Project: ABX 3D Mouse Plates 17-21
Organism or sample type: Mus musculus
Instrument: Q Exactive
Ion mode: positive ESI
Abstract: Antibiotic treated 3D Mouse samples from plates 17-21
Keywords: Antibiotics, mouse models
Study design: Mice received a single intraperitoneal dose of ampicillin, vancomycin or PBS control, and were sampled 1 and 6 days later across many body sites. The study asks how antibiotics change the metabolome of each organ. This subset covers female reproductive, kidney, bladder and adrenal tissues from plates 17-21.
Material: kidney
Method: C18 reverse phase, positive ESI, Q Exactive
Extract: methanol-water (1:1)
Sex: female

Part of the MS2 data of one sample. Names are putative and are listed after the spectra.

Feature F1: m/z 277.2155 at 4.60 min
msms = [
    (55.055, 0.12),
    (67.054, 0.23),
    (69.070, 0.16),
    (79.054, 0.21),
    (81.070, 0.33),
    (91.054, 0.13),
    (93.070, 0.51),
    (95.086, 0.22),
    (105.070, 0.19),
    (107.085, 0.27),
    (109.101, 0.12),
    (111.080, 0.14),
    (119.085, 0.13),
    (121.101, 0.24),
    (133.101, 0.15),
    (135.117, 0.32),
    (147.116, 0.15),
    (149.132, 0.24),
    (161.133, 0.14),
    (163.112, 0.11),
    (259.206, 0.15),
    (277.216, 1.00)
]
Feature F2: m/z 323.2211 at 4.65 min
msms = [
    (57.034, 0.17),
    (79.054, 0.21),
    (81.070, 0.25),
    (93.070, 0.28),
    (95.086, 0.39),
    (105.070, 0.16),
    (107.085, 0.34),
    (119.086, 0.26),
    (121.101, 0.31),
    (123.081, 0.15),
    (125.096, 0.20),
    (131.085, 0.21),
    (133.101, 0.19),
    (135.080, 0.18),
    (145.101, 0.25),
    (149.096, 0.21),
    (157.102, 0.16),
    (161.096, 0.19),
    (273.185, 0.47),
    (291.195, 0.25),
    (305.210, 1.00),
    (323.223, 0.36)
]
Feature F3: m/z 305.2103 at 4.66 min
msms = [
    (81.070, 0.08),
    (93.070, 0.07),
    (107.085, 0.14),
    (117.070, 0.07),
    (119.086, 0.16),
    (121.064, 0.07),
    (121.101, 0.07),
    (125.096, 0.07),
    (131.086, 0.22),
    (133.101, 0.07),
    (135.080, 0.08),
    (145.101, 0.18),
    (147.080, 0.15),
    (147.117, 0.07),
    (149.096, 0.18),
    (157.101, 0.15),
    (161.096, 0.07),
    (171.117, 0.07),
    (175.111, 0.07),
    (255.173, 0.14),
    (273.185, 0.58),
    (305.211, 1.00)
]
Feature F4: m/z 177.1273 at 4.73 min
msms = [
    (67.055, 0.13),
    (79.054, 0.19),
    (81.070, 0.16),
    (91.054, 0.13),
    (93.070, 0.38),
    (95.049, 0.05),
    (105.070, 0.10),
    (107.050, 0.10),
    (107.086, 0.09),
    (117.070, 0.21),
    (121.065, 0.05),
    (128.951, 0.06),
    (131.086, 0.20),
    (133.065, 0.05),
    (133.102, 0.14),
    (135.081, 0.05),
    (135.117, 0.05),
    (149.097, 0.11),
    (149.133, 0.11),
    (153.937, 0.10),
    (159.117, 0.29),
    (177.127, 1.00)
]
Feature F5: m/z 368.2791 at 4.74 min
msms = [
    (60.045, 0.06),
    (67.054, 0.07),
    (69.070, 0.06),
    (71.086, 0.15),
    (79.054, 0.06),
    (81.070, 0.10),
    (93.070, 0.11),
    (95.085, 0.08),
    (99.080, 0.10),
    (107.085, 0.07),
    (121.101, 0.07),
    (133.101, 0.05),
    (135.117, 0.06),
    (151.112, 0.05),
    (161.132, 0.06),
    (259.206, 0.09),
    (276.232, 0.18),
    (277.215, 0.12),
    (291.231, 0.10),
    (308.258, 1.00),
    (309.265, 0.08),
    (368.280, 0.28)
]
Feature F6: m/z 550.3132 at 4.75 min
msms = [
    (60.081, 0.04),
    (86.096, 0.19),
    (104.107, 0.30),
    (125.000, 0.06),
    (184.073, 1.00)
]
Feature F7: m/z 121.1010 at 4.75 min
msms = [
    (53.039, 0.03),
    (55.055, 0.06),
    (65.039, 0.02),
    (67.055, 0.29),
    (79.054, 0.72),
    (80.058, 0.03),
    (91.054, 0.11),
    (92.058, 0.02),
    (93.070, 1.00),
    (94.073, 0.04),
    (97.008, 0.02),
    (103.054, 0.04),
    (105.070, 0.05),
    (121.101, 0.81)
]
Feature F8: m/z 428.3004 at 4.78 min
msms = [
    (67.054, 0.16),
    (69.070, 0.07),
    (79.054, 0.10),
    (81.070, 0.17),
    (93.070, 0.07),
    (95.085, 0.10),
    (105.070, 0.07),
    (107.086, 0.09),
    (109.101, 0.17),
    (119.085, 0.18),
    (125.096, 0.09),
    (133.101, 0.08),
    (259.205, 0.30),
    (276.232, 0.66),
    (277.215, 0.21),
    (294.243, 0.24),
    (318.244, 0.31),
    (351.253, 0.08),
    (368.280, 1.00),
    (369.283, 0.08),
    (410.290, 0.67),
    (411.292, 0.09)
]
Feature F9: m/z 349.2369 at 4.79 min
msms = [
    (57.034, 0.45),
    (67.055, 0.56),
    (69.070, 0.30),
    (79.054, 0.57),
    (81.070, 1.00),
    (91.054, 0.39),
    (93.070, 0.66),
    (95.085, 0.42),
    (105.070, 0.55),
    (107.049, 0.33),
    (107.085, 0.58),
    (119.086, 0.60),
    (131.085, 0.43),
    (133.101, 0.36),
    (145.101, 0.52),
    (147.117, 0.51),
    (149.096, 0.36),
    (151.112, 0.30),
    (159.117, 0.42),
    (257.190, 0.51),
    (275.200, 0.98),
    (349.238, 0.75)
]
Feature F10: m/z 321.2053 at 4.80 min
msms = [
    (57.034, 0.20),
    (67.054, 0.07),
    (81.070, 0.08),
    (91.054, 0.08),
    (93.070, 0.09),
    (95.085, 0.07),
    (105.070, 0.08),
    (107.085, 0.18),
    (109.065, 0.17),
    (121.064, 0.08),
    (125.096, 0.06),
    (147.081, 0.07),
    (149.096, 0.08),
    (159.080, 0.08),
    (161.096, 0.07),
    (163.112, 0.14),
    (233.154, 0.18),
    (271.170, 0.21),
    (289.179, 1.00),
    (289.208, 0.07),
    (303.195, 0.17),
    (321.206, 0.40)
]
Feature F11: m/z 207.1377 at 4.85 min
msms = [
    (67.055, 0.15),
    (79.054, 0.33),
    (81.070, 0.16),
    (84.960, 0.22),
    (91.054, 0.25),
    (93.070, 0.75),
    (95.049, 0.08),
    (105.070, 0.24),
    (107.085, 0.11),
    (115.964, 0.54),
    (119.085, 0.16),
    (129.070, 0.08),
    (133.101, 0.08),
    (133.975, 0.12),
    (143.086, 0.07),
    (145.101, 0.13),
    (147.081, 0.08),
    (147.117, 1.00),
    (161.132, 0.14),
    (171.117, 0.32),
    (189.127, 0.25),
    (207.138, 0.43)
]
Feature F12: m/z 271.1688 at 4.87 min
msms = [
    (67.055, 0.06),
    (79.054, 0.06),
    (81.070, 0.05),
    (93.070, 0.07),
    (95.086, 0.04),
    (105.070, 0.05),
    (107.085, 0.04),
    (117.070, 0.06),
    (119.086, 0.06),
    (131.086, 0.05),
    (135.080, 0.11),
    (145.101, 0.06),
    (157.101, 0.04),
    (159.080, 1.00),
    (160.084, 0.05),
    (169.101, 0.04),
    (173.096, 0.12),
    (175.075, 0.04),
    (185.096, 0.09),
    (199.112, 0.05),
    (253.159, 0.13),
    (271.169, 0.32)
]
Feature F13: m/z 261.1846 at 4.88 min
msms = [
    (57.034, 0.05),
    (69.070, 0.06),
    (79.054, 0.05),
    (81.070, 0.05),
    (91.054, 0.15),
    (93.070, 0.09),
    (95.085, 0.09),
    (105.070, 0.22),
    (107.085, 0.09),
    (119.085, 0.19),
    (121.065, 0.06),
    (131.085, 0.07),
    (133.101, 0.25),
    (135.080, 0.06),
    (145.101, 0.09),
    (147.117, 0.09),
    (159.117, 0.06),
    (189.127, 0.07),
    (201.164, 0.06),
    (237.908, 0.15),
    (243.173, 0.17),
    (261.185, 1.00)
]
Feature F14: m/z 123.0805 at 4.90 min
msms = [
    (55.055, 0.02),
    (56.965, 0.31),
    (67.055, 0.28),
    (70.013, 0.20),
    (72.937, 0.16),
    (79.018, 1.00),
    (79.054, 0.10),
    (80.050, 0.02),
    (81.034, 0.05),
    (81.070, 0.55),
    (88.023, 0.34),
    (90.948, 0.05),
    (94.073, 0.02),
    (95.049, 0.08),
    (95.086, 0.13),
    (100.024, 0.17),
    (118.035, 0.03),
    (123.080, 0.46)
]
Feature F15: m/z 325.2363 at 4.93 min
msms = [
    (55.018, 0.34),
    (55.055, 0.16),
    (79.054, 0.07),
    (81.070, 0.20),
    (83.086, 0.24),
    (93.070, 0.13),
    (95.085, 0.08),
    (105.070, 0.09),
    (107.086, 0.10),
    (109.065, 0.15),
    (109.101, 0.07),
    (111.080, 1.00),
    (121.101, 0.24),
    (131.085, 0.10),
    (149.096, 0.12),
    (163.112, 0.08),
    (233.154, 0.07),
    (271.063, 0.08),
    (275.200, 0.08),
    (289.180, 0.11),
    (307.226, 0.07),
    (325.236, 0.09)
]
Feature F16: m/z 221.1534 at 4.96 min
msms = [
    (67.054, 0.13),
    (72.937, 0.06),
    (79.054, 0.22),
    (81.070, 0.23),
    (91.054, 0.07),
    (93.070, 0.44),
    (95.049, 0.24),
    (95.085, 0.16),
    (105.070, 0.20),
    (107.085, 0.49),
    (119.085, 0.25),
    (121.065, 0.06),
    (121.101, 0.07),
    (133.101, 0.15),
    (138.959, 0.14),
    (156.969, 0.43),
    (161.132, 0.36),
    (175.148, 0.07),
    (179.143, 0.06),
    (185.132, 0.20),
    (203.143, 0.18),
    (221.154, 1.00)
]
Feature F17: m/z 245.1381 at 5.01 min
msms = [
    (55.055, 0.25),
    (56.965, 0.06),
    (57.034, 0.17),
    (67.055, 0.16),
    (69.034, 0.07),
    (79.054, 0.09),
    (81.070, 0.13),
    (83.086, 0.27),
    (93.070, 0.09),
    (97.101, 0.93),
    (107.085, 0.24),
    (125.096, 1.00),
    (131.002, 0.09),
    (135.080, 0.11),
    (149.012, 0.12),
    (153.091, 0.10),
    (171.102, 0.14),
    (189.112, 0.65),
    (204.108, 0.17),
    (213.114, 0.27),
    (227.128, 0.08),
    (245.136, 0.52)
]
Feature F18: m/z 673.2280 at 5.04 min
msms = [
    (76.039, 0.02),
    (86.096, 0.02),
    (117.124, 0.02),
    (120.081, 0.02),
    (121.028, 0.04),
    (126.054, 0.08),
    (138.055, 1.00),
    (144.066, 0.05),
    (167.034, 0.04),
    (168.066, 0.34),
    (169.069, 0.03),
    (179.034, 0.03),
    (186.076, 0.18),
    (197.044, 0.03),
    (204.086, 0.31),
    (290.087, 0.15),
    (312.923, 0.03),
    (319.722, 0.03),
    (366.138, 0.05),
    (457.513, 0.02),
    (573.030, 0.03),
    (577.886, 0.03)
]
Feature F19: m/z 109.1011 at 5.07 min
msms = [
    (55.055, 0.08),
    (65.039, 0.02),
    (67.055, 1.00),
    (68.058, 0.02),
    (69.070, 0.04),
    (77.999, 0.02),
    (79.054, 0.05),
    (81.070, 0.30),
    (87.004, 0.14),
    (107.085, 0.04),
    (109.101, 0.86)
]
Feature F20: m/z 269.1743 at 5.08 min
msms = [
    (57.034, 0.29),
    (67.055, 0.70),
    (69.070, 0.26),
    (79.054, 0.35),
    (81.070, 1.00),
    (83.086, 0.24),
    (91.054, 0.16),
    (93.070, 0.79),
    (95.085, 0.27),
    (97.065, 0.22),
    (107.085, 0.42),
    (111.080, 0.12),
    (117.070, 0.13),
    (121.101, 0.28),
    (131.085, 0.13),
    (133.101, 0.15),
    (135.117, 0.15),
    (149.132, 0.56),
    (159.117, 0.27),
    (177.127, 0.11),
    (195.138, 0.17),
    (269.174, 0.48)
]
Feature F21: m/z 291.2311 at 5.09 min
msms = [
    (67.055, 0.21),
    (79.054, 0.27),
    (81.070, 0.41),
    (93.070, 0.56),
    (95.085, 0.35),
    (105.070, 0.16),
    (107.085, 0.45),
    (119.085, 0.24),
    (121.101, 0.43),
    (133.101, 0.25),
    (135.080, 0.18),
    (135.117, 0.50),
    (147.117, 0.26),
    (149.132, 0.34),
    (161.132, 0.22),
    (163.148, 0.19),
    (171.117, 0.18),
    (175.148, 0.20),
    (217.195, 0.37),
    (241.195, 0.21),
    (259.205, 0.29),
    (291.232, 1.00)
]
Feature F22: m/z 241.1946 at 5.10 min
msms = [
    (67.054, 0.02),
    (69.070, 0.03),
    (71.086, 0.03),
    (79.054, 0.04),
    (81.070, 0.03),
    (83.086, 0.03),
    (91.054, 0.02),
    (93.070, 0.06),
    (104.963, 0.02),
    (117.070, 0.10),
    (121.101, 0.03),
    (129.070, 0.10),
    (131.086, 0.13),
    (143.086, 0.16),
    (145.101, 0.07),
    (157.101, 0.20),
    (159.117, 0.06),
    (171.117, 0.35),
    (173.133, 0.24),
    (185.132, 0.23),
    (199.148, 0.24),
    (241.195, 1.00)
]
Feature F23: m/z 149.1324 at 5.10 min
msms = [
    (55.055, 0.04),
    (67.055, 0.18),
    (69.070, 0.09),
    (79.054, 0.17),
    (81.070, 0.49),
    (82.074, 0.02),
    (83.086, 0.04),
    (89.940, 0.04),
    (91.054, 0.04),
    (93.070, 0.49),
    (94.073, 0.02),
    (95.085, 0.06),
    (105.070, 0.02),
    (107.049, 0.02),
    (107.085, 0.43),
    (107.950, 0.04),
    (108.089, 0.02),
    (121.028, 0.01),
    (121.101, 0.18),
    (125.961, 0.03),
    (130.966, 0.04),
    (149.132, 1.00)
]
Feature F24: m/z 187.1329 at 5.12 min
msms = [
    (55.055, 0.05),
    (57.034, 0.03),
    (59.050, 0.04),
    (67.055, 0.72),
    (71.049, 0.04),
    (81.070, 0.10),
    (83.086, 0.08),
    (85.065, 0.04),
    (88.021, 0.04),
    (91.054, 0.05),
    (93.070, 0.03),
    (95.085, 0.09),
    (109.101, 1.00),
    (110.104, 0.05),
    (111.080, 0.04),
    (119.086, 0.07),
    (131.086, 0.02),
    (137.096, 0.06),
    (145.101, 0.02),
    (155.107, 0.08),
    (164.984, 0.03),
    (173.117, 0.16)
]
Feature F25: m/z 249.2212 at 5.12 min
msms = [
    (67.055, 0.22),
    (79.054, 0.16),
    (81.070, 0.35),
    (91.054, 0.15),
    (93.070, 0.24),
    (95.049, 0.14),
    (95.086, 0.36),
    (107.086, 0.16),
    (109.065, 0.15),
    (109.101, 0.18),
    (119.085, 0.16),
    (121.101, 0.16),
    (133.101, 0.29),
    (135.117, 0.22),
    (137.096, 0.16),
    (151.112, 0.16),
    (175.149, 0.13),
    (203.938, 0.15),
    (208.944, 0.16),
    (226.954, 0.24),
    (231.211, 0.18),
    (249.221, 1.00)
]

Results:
F1 (277.2155): Composition C18H29O2+; not identified further.
Fragment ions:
55.055 = C4H7+
67.054 = C5H7+
69.070 = C5H9+
79.054 = C6H7+
81.070 = C6H9+
91.054 = C7H7+
93.070 = C7H9+
95.086 = C7H11+
105.070 = C8H9+
107.085 = C8H11+
109.101 = C8H13+
111.080 = C7H11O+
119.085 = C9H11+
121.101 = C9H13+
133.101 = C10H13+
135.117 = C10H15+
147.116 = C11H15+
149.132 = C11H17+
161.133 = C12H17+
163.112 = C11H15O+
259.206 = C18H27O+ (loss of H2O)
277.216 = C18H29O2+ (precursor)
F2 (323.2211): Composition C19H31O4+; not identified further.
Fragment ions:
57.034 = C3H5O+
79.054 = C6H7+
81.070 = C6H9+
93.070 = C7H9+
95.086 = C7H11+
105.070 = C8H9+
107.085 = C8H11+
119.086 = C9H11+
121.101 = C9H13+
123.081 = C8H11O+
125.096 = C8H13O+
131.085 = C10H11+
133.101 = C10H13+
135.080 = C9H11O+
145.101 = C11H13+
149.096 = C10H13O+
157.102 = C12H13+
161.096 = C11H13O+
273.185 = C18H25O2+ (loss of CH6O2)
291.195 = C18H27O3+ (loss of CH4O)
305.210 = C19H29O3+ (loss of H2O)
323.223 = C19H31O4+ (precursor)
F3 (305.2103): Composition C19H29O3+; not identified further. Possibly an in-source product of F2.
Fragment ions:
81.070 = C6H9+
93.070 = C7H9+
107.085 = C8H11+
117.070 = C9H9+
119.086 = C9H11+
121.064 = C8H9O+
121.101 = C9H13+
125.096 = C8H13O+
131.086 = C10H11+
133.101 = C10H13+
135.080 = C9H11O+
145.101 = C11H13+
147.080 = C10H11O+
147.117 = C11H15+
149.096 = C10H13O+
157.101 = C12H13+
161.096 = C11H13O+
171.117 = C13H15+
175.111 = C12H15O+
273.185 = C18H25O2+ (loss of CH4O)
305.211 = C19H29O3+ (precursor)
F4 (177.1273): Composition C12H17O+; not identified further.
Fragment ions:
67.055 = C5H7+
79.054 = C6H7+ (loss of C6H10O)
81.070 = C6H9+ (loss of C6H8O)
91.054 = C7H7+ (loss of C5H10O)
93.070 = C7H9+ (loss of C5H8O)
95.049 = C6H7O+ (loss of C6H10)
105.070 = C8H9+ (loss of C4H8O)
107.050 = C7H7O+ (loss of C5H10)
107.086 = C8H11+ (loss of C4H6O)
117.070 = C9H9+ (loss of C3H8O)
121.065 = C8H9O+ (loss of C4H8)
131.086 = C10H11+ (loss of C2H6O)
133.065 = C9H9O+ (loss of C3H8)
133.102 = C10H13+ (loss of C2H4O)
135.081 = C9H11O+ (loss of C3H6)
135.117 = C10H15+ (loss of C2H2O)
149.097 = C10H13O+ (loss of C2H4)
149.133 = C11H17+ (loss of CO)
159.117 = C12H15+ (loss of H2O)
177.127 = C12H17O+ (precursor)
F5 (368.2791): Composition C21H38NO4+; not identified further.
Fragment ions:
60.045 = C2H6NO+
67.054 = C5H7+
69.070 = C5H9+
71.086 = C5H11+
79.054 = C6H7+
81.070 = C6H9+
93.070 = C7H9+
95.085 = C7H11+
99.080 = C6H11O+
107.085 = C8H11+
121.101 = C9H13+
133.101 = C10H13+
135.117 = C10H15+
151.112 = C10H15O+
161.132 = C12H17+
259.206 = C18H27O+
276.232 = C18H30NO+ (loss of C3H8O3)
291.231 = C19H31O2+ (loss of C2H7NO2)
308.258 = C19H34NO2+ (loss of C2H4O2)
368.280 = C21H38NO4+ (precursor)
F6 (550.3132): Composition C26H49NO9P+; not identified further. Class: Glycerophospholipids.
Fragment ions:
60.081 = C3H10N+
86.096 = C5H12N+
104.107 = C5H14NO+
125.000 = C2H6O4P+
184.073 = C5H15NO4P+
F7 (121.1010): Composition C9H13+; not identified further.
Fragment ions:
55.055 = C4H7+ (loss of C5H6)
67.055 = C5H7+ (loss of C4H6)
79.054 = C6H7+ (loss of C3H6)
91.054 = C7H7+ (loss of C2H6)
93.070 = C7H9+ (loss of C2H4)
105.070 = C8H9+ (loss of CH4)
121.101 = C9H13+ (precursor)
F8 (428.3004): Composition C23H42NO6+; not identified further.
Fragment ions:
67.054 = C5H7+
69.070 = C5H9+
79.054 = C6H7+
81.070 = C6H9+
93.070 = C7H9+
95.085 = C7H11+
105.070 = C8H9+
107.086 = C8H11+
109.101 = C8H13+
119.085 = C9H11+
125.096 = C8H13O+
133.101 = C10H13+
276.232 = C18H30NO+
277.215 = C18H29O2+
294.243 = C18H32NO2+
351.253 = C21H35O4+ (loss of C2H7NO2)
368.280 = C21H38NO4+ (loss of C2H4O2)
410.290 = C23H40NO5+ (loss of H2O)
F9 (349.2369): Composition C21H33O4+; not identified further.
Fragment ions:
57.034 = C3H5O+
67.055 = C5H7+
69.070 = C5H9+
79.054 = C6H7+
81.070 = C6H9+
91.054 = C7H7+
93.070 = C7H9+
95.085 = C7H11+
105.070 = C8H9+
107.049 = C7H7O+
107.085 = C8H11+
119.086 = C9H11+
131.085 = C10H11+
133.101 = C10H13+
145.101 = C11H13+
147.117 = C11H15+
149.096 = C10H13O+
151.112 = C10H15O+
159.117 = C12H15+
257.190 = C18H25O+ (loss of C3H8O3)
275.200 = C18H27O2+ (loss of C3H6O2)
349.238 = C21H33O4+ (precursor)
F10 (321.2053): Composition C19H29O4+; not identified further.
Fragment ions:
57.034 = C3H5O+
67.054 = C5H7+
81.070 = C6H9+
91.054 = C7H7+
93.070 = C7H9+
95.085 = C7H11+
105.070 = C8H9+
107.085 = C8H11+
109.065 = C7H9O+
121.064 = C8H9O+
125.096 = C8H13O+
147.081 = C10H11O+
149.096 = C10H13O+
159.080 = C11H11O+
161.096 = C11H13O+
163.112 = C11H15O+
233.154 = C15H21O2+ (loss of C4H8O2)
271.170 = C18H23O2+ (loss of CH6O2)
289.179 = C18H25O3+ (loss of CH4O)
303.195 = C19H27O3+ (loss of H2O)
321.206 = C19H29O4+ (precursor)
F11 (207.1377): Composition C13H19O2+; not identified further.
Fragment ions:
67.055 = C5H7+
79.054 = C6H7+
81.070 = C6H9+
91.054 = C7H7+
93.070 = C7H9+
95.049 = C6H7O+
105.070 = C8H9+
107.085 = C8H11+
119.085 = C9H11+ (loss of C4H8O2)
129.070 = C10H9+ (loss of C3H10O2)
133.101 = C10H13+ (loss of C3H6O2)
143.086 = C11H11+ (loss of C2H8O2)
145.101 = C11H13+ (loss of C2H6O2)
147.081 = C10H11O+ (loss of C3H8O)
147.117 = C11H15+ (loss of C2H4O2)
161.132 = C12H17+ (loss of CH2O2)
171.117 = C13H15+ (loss of 2 H2O)
189.127 = C13H17O+ (loss of H2O)
207.138 = C13H19O2+ (precursor)
F12 (271.1688): Composition C18H23O2+; not identified further. Possibly an in-source product of F10.
Fragment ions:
67.055 = C5H7+
79.054 = C6H7+
81.070 = C6H9+
93.070 = C7H9+
95.086 = C7H11+
105.070 = C8H9+
107.085 = C8H11+
117.070 = C9H9+
119.086 = C9H11+
131.086 = C10H11+
135.080 = C9H11O+
145.101 = C11H13+
157.101 = C12H13+
159.080 = C11H11O+
169.101 = C13H13+
173.096 = C12H13O+ (loss of C6H10O)
175.075 = C11H11O2+ (loss of C7H12)
185.096 = C13H13O+ (loss of C5H10O)
199.112 = C14H15O+ (loss of C4H8O)
253.159 = C18H21O+ (loss of H2O)
271.169 = C18H23O2+ (precursor)
F13 (261.1846): Composition C17H25O2+; not identified further.
Fragment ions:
57.034 = C3H5O+
69.070 = C5H9+
79.054 = C6H7+
81.070 = C6H9+
91.054 = C7H7+
93.070 = C7H9+
95.085 = C7H11+
105.070 = C8H9+
107.085 = C8H11+
119.085 = C9H11+
121.065 = C8H9O+
131.085 = C10H11+
133.101 = C10H13+
135.080 = C9H11O+
145.101 = C11H13+
147.117 = C11H15+
159.117 = C12H15+
189.127 = C13H17O+ (loss of C4H8O)
201.164 = C15H21+ (loss of C2H4O2)
243.173 = C17H23O+ (loss of H2O)
261.185 = C17H25O2+ (precursor)
F14 (123.0805): Likely formula C8H10O ([M+H]+, ion C8H11O+). Class: Benzene and substituted derivatives.
Candidates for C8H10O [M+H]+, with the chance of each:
4-Methylbenzyl alcohol, Cc1ccc(CO)cc1, p=9%
Benzyl methyl ether, COCc1ccccc1, p=6%
1-Phenylethanol, CC(O)c1ccccc1, p=5%
2-Methylbenzyl alcohol, Cc1ccccc1CO, p=5%
2-Phenylethanol, OCCc1ccccc1, p=4%
something else, p=71%
Fragment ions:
67.055 = C5H7+ (loss of C3H4O)
79.018 = C5H3O+ (loss of C3H8)
79.054 = C6H7+ (loss of C2H4O)
81.034 = C5H5O+ (loss of C3H6)
81.070 = C6H9+ (loss of C2H2O)
95.049 = C6H7O+ (loss of C2H4)
95.086 = C7H11+ (loss of CO)
123.080 = C8H11O+ (precursor)
F15 (325.2363): Composition C19H33O4+; not identified further.
Fragment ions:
55.018 = C3H3O+
55.055 = C4H7+
79.054 = C6H7+
81.070 = C6H9+
83.086 = C6H11+
93.070 = C7H9+
95.085 = C7H11+
105.070 = C8H9+
107.086 = C8H11+
109.065 = C7H9O+
109.101 = C8H13+
111.080 = C7H11O+
121.101 = C9H13+
131.085 = C10H11+
149.096 = C10H13O+
163.112 = C11H15O+
275.200 = C18H27O2+ (loss of CH6O2)
307.226 = C19H31O3+ (loss of H2O)
325.236 = C19H33O4+ (precursor)
F16 (221.1534): Composition C14H21O2+; not identified further.
Fragment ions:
67.054 = C5H7+
79.054 = C6H7+
81.070 = C6H9+
91.054 = C7H7+
93.070 = C7H9+
95.049 = C6H7O+
95.085 = C7H11+
105.070 = C8H9+
107.085 = C8H11+
119.085 = C9H11+
121.065 = C8H9O+
121.101 = C9H13+
133.101 = C10H13+ (loss of C4H8O2)
161.132 = C12H17+ (loss of C2H4O2)
175.148 = C13H19+ (loss of CH2O2)
179.143 = C12H19O+ (loss of C2H2O)
185.132 = C14H17+ (loss of 2 H2O)
203.143 = C14H19O+ (loss of H2O)
221.154 = C14H21O2+ (precursor)
F17 (245.1381): Level 3: related to the [M+H]+ ion of Diethyl 2-methyl-3-oxosuccinate, CCOC(=O)C(=O)C(C)C(=O)OCC, with +C3H6 (+42.0470 Da). Ion C12H21O5+, neutral C12H20O5. The scaffold is a hypothesis.
Fragment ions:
55.055 = C4H7+
57.034 = C3H5O+
67.055 = C5H7+
69.034 = C4H5O+
79.054 = C6H7+
81.070 = C6H9+
83.086 = C6H11+
93.070 = C7H9+
97.101 = C7H13+
107.085 = C8H11+
125.096 = C8H13O+
135.080 = C9H11O+
153.091 = C9H13O2+ (loss of C3H8O3)
171.102 = C9H15O3+ (loss of C3H6O2)
189.112 = C9H17O4+ (loss of C3H4O)
245.136 = C12H21O5+ (precursor)
F18 (673.2280): Composition C25H41N2O19+; not identified further. Class: Organooxygen compounds.
Candidates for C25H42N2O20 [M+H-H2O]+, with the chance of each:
beta-Neup5Gc-(2->6)-Galp-(1->4)-GlcpNAc, CC(=O)NC1C(O)OC(CO)C(OC2OC(COC3(C(=O)O)CC(O)C(NC(=O)CO)C(C(O)C(O)CO)O3)C(O)C(O)C2O)C1O, p=9%
alpha-Neup5Gc-(2->3)-Galp-(1->4)-GlcNAcp, CC(=O)NC1C(O)OC(CO)C(OC2OC(CO)C(O)C(OC3(C(=O)O)CC(O)C(NC(=O)CO)C(C(O)C(O)CO)O3)C2O)C1O, p=4%
something else, p=87%
Fragment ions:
121.028 = C7H5O2+
126.054 = C6H8NO2+
138.055 = C7H8NO2+
144.066 = C6H10NO3+
168.066 = C8H10NO3+
186.076 = C8H12NO4+
204.086 = C8H14NO5+
290.087 = C11H16NO8+
366.138 = C14H24NO10+
F19 (109.1011): Composition C8H13+; not identified further.
Fragment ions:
55.055 = C4H7+ (loss of C4H6)
67.055 = C5H7+ (loss of C3H6)
79.054 = C6H7+ (loss of C2H6)
81.070 = C6H9+ (loss of C2H4)
109.101 = C8H13+ (precursor)
F20 (269.1743): Composition C15H25O4+; not identified further.
Fragment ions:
57.034 = C3H5O+
67.055 = C5H7+
69.070 = C5H9+
79.054 = C6H7+
81.070 = C6H9+
83.086 = C6H11+
91.054 = C7H7+
93.070 = C7H9+
95.085 = C7H11+
97.065 = C6H9O+
107.085 = C8H11+
111.080 = C7H11O+
117.070 = C9H9+
121.101 = C9H13+
131.085 = C10H11+
133.101 = C10H13+
135.117 = C10H15+
149.132 = C11H17+
159.117 = C12H15+
177.127 = C12H17O+ (loss of C3H8O3)
195.138 = C12H19O2+ (loss of C3H6O2)
269.174 = C15H25O4+ (precursor)
F21 (291.2311): Composition C19H31O2+; not identified further. Class: Fatty Acyls.
Fragment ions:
67.055 = C5H7+
79.054 = C6H7+
81.070 = C6H9+
93.070 = C7H9+
95.085 = C7H11+
105.070 = C8H9+
107.085 = C8H11+
119.085 = C9H11+
121.101 = C9H13+
133.101 = C10H13+
135.080 = C9H11O+
135.117 = C10H15+
147.117 = C11H15+
149.132 = C11H17+
161.132 = C12H17+
163.148 = C12H19+
175.148 = C13H19+
217.195 = C16H25+ (loss of C3H6O2)
241.195 = C18H25+ (loss of CH6O2)
259.205 = C18H27O+ (loss of CH4O)
291.232 = C19H31O2+ (precursor)
F22 (241.1946): Composition C18H25+; not identified further.
Fragment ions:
67.054 = C5H7+
69.070 = C5H9+
71.086 = C5H11+
79.054 = C6H7+
81.070 = C6H9+
83.086 = C6H11+
91.054 = C7H7+
93.070 = C7H9+
117.070 = C9H9+
121.101 = C9H13+
129.070 = C10H9+
131.086 = C10H11+
143.086 = C11H11+ (loss of C7H14)
145.101 = C11H13+ (loss of C7H12)
157.101 = C12H13+ (loss of C6H12)
159.117 = C12H15+ (loss of C6H10)
171.117 = C13H15+ (loss of C5H10)
173.133 = C13H17+ (loss of C5H8)
185.132 = C14H17+ (loss of C4H8)
199.148 = C15H19+ (loss of C3H6)
241.195 = C18H25+ (precursor)
F23 (149.1324): Composition C11H17+; not identified further. May be an in-source fragment.
Fragment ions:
55.055 = C4H7+ (loss of C7H10)
67.055 = C5H7+ (loss of C6H10)
69.070 = C5H9+ (loss of C6H8)
79.054 = C6H7+ (loss of C5H10)
81.070 = C6H9+ (loss of C5H8)
83.086 = C6H11+ (loss of C5H6)
91.054 = C7H7+ (loss of C4H10)
93.070 = C7H9+ (loss of C4H8)
95.085 = C7H11+ (loss of C4H6)
105.070 = C8H9+ (loss of C3H8)
107.085 = C8H11+ (loss of C3H6)
121.101 = C9H13+ (loss of C2H4)
149.132 = C11H17+ (precursor)
F24 (187.1329): Likely formula C10H18O3 ([M+H]+, ion C10H19O3+).
Candidates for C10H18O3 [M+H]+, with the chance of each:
Methyl 9-oxononanoate, COC(=O)CCCCCCCC=O, p=18%
something else, p=82%
Fragment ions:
55.055 = C4H7+
59.050 = C3H7O+
67.055 = C5H7+
81.070 = C6H9+
83.086 = C6H11+
91.054 = C7H7+ (loss of C3H12O3)
95.085 = C7H11+ (loss of C3H8O3)
109.101 = C8H13+ (loss of C2H6O3)
119.086 = C9H11+ (loss of CH8O3)
137.096 = C9H13O+ (loss of CH6O2)
155.107 = C9H15O2+ (loss of CH4O)
173.117 = C9H17O3+ (loss of CH2)
F25 (249.2212): Composition C17H29O+; not identified further.
Fragment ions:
67.055 = C5H7+
79.054 = C6H7+
81.070 = C6H9+
91.054 = C7H7+
93.070 = C7H9+
95.049 = C6H7O+
95.086 = C7H11+
107.086 = C8H11+
109.065 = C7H9O+
109.101 = C8H13+
119.085 = C9H11+
121.101 = C9H13+
133.101 = C10H13+
135.117 = C10H15+
137.096 = C9H13O+
151.112 = C10H15O+ (loss of C7H14)
175.149 = C13H19+ (loss of C4H10O)
231.211 = C17H27+ (loss of H2O)
249.221 = C17H29O+ (precursor)
